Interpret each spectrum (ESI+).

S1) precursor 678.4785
678.472 7 precursor
661.451 10 C35H65O11+ (NH3 lost)
535.309 3
335.258 5 C21H35O3+
291.232 32 C19H31O2+
273.220 4
247.205 25 C17H27O+
227.084 4
221.137 4
209.117 4
191.107 8 C12H15O2+
177.112 22 C8H17O4+
175.096 4 C8H15O4+
165.091 12 C10H13O2+
163.112 3
149.096 5 C10H13O+
147.080 11 C10H11O+
135.080 9 C9H11O+
133.086 69 C6H13O3+
131.070 10 C6H11O3+
121.065 20 C8H9O+
117.091 6 C6H13O2+
115.076 3
100.076 8
89.060 100 C4H9O2+
87.045 24 C4H7O2+
85.102 18 C6H13+
Annotation: The ion is C35H68NO11+. Likely class: Phenol ethers. Estimated probability 0.99. RT = 410 s

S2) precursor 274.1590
274.159 100 precursor
197.120 1 C14H15N+•
196.112 10 C14H14N+ (C6H6 lost)
182.096 8 C13H12N+ (C7H8 lost)
181.088 2 C13H11N+•
180.080 1 C13H10N+ (C7H10 lost)
170.096 1 C12H12N+
105.070 11 C8H9+
Annotation: Ion C20H20N+, likely [M+H]+ of C20H19N; structure open. Likely class: Benzene and substituted derivatives. Estimated probability 0.93. RT = 415 s

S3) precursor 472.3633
472.363 49 precursor
412.341 11 C24H46NO4+ (C2H4O2 lost)
283.263 91 C18H35O2+
216.123 30 C10H18NO4+
130.086 4 C6H12NO2+
87.044 100 C4H7O2+
Annotation: Tentative composition C26H50NO6+. Estimated probability 0.88. RT = 415 s

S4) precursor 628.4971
628.499 48 precursor
583.442 13 C30H63O10+ (C2H7N lost)
415.253 5 C18H39O10+
301.273 7 C18H37O3+
257.247 10 C16H33O2+
221.138 5 C10H21O5+
177.112 22 C8H17O4+
169.195 3
135.081 5 C9H11O+
133.086 62 C6H13O3+
117.091 11 C6H13O2+
111.117 4
100.076 6
97.102 4 C7H13+
89.060 100 C4H9O2+
87.045 10 C4H7O2+
85.102 14 C6H13+
Annotation: The ion is C32H70NO10+. Likely class: Organooxygen compounds. Estimated probability 0.99. RT = 416 s

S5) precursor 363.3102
363.310 7 precursor
195.123 18 C8H19O5+
177.112 7
151.096 5 C6H15O4+
133.086 37
107.071 5 C4H11O3+
89.060 100
85.102 16 C6H13+
Annotation: The ion is C20H43O5+. Likely class: Organooxygen compounds. Estimated probability 1.00. RT = 420 s

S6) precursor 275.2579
107.071 74 C4H11O3+
89.060 100
85.102 30 C6H13+
Annotation: The ion is C16H35O3+. Likely class: Organooxygen compounds. Estimated probability 1.00. RT = 420 s

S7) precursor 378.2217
378.221 100 precursor
363.193 3
300.174 12 C22H22N+ (C6H6 lost)
274.158 3
196.112 6 C14H14N+
194.096 5 C14H12N+
182.096 6 C13H12N+
180.080 4 C13H10N+
105.070 75 C8H9+
87.044 4
Annotation: Ion C28H28N+, likely [M+H]+ of C28H27N; structure open. Likely class: Benzene and substituted derivatives. Estimated probability 1.00. RT = 431 s.
Chance of each structure for C28H27N [M+H]+: 4-(1-phenylethyl)-N-[4-(1-phenylethyl)phenyl]aniline, CC(c1ccccc1)c1ccc(Nc2ccc(C(C)c3ccccc3)cc2)cc1, p=0.30; 2-(1-phenylethyl)-N-[2-(1-phenylethyl)phenyl]aniline, CC(c1ccccc1)c1ccccc1Nc1ccccc1C(C)c1ccccc1, p=0.11; 3-(1-phenylethyl)-N-[3-(1-phenylethyl)phenyl]aniline, CC(c1ccccc1)c1cccc(Nc2cccc(C(C)c3ccccc3)c2)c1, p=0.06; something else, p=0.53

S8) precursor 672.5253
672.524 4 precursor
655.499 5 C34H71O11+ (NH3 lost)
329.304 4
285.278 6 C18H37O2+
269.247 4 C17H33O2+
221.138 4
177.112 18 C8H17O4+
133.086 54 C6H13O3+
117.091 9 C6H13O2+
111.117 4 C8H15+
97.102 5 C7H13+
89.060 100 C4H9O2+
87.045 8 C4H7O2+
85.102 17 C6H13+
83.086 4 C6H11+
Annotation: Ion C34H74NO11+, likely [M+NH4]+ of C34H70O11; structure open. Likely class: Organooxygen compounds. Estimated probability 0.97. RT = 434 s.
Chance of each structure for C34H70O11 [M+NH4]+: CCCCCCCCCCCCCCOCCOCCOCCOCCOCCOCCOCCOCCOCCOCCO, p=0.50; something else, p=0.50

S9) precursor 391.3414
391.340 6 precursor
195.123 20 C8H19O5+
177.112 7
151.096 5 C6H15O4+
133.086 35
107.071 6 C4H11O3+
97.102 3
89.060 100
85.102 16 C6H13+
Annotation: The ion is C22H47O5+. Likely class: Organooxygen compounds. Estimated probability 1.00. RT = 438 s

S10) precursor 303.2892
107.071 81 C4H11O3+
89.060 100
85.102 28 C6H13+
Annotation: The ion is C18H39O3+. Estimated probability 1.00. RT = 440 s

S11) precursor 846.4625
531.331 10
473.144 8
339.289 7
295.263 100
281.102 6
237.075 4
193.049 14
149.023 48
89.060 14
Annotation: No annotation. RT = 444 s

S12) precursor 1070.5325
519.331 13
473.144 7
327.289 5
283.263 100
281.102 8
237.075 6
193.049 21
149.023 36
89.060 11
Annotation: Not annotated. RT = 451 s

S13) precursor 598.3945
327.289 7 C20H39O3+
283.263 100 C18H35O2+
281.102 9 C14H17O6+
149.023 46 C8H5O3+
89.060 12
Annotation: Ion C32H56NO9+, likely [M+NH4]+ of C32H52O9; structure open. Likely class: Benzene and substituted derivatives. Estimated probability 0.99. RT = 453 s.
Chance of each structure for C32H52O9 [M+NH4]+: CCCCCCCCCCCCCCCC(=O)OCCOCCOC(=O)c1ccccc1C(=O)OCCOCCO (in silico), p=0.16; something else, p=0.84

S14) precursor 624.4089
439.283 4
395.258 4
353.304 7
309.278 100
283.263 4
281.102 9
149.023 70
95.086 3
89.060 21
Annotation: No confident match or formula. RT = 453 s

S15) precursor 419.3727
419.375 7 precursor
195.123 20 C8H19O5+
177.112 7
151.096 5 C6H15O4+
133.086 37
107.071 6 C4H11O3+
97.102 4 C7H13+
89.060 100
85.102 18 C6H13+
83.086 3
Annotation: The ion is C24H51O5+. Likely class: Organooxygen compounds. Estimated probability 1.00. RT = 463 s

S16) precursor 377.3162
377.317 30 precursor
139.087 45 C7H11N2O+
135.092 12 C8H11N2+
121.076 100 C7H9N2+
Annotation: Ion C23H41N2O2+, likely [M+H]+ of C23H40N2O2; structure open. Likely class: Fatty Acyls. Estimated probability 0.89. RT = 483 s.
Chance of each structure for C23H40N2O2 [M+H]+: CCCCCCCCCCCCCCCC(=O)OCc1cnc(C)c(C)n1 (in silico), p=0.09; CCCCCCCCCCCCCCCC(=O)OCc1cnc(C)nc1C (in silico), p=0.04; something else, p=0.87

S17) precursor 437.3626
209.153 36 C13H21O2+
191.143 100 C13H19O+
173.132 29 C13H17+
163.148 93 C12H19+
153.091 15 C9H13O2+
149.132 52 C11H17+
149.096 11 C10H13O+
149.023 14
147.117 11 C11H15+
139.075 19 C8H11O2+
135.117 12 C10H15+
135.080 18 C9H11O+
133.101 8 C10H13+
131.086 14 C10H11+
125.060 16 C7H9O2+
123.117 39 C9H15+
121.101 21 C9H13+
121.065 11 C8H9O+
109.101 17 C8H13+
107.086 45 C8H11+
97.102 10 C7H13+
97.029 10 C5H5O2+
95.086 27 C7H11+
93.070 31 C7H9+
85.102 10 C6H13+
83.086 17 C6H11+
81.070 33 C6H9+
79.055 14 C6H7+
Annotation: Tentative composition C27H49O4+. Estimated probability 0.83. RT = 487 s

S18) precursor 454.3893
209.153 59 C13H21O2+
191.143 100 C13H19O+
173.132 23 C13H17+
163.148 85 C12H19+
153.091 12 C9H13O2+
149.132 54 C11H17+
149.096 11 C10H13O+
147.117 9 C11H15+
139.075 15 C8H11O2+
135.117 10 C10H15+
135.080 14 C9H11O+
133.101 6 C10H13+
131.085 11 C10H11+
125.060 14 C7H9O2+
123.117 31 C9H15+
121.101 18 C9H13+
121.065 9 C8H9O+
111.117 6 C8H15+
109.101 13 C8H13+
107.086 34 C8H11+
107.049 5 C7H7O+
97.102 8 C7H13+
97.029 8 C5H5O2+
95.086 21 C7H11+
93.070 28 C7H9+
83.086 15 C6H11+
81.070 25 C6H9+
79.055 11 C6H7+
Annotation: The ion is C27H52NO4+. Estimated probability 0.99. RT = 489 s

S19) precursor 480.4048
209.153 65 C13H21O2+
191.143 100 C13H19O+
173.132 25 C13H17+
163.148 89 C12H19+
153.091 14 C9H13O2+
149.132 54 C11H17+
149.096 10 C10H13O+
147.117 9 C11H15+
145.101 5 C11H13+
139.075 17 C8H11O2+
135.117 10 C10H15+
135.080 15 C9H11O+
133.101 6 C10H13+
131.085 11 C10H11+
125.060 13 C7H9O2+
123.117 35 C9H15+
121.101 19 C9H13+
121.065 9 C8H9O+
111.117 6 C8H15+
109.101 14 C8H13+
107.086 38 C8H11+
97.102 8 C7H13+
97.029 8 C5H5O2+
95.086 20 C7H11+
93.070 27 C7H9+
83.086 17 C6H11+
81.070 26 C6H9+
79.055 13 C6H7+
Annotation: The ion is C29H54NO4+. Likely class: Fatty Acyls. Estimated probability 0.95. RT = 491 s

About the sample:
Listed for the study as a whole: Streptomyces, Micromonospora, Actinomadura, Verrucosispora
Mass spectrometer: Q Exactive
Medium: medium A1
Extract: ethyl acetate
Strain: PTE-006
Time: 7 days
Material: bacterial culture crude extract
Method: Q Exactive, C18, positive mode
Title: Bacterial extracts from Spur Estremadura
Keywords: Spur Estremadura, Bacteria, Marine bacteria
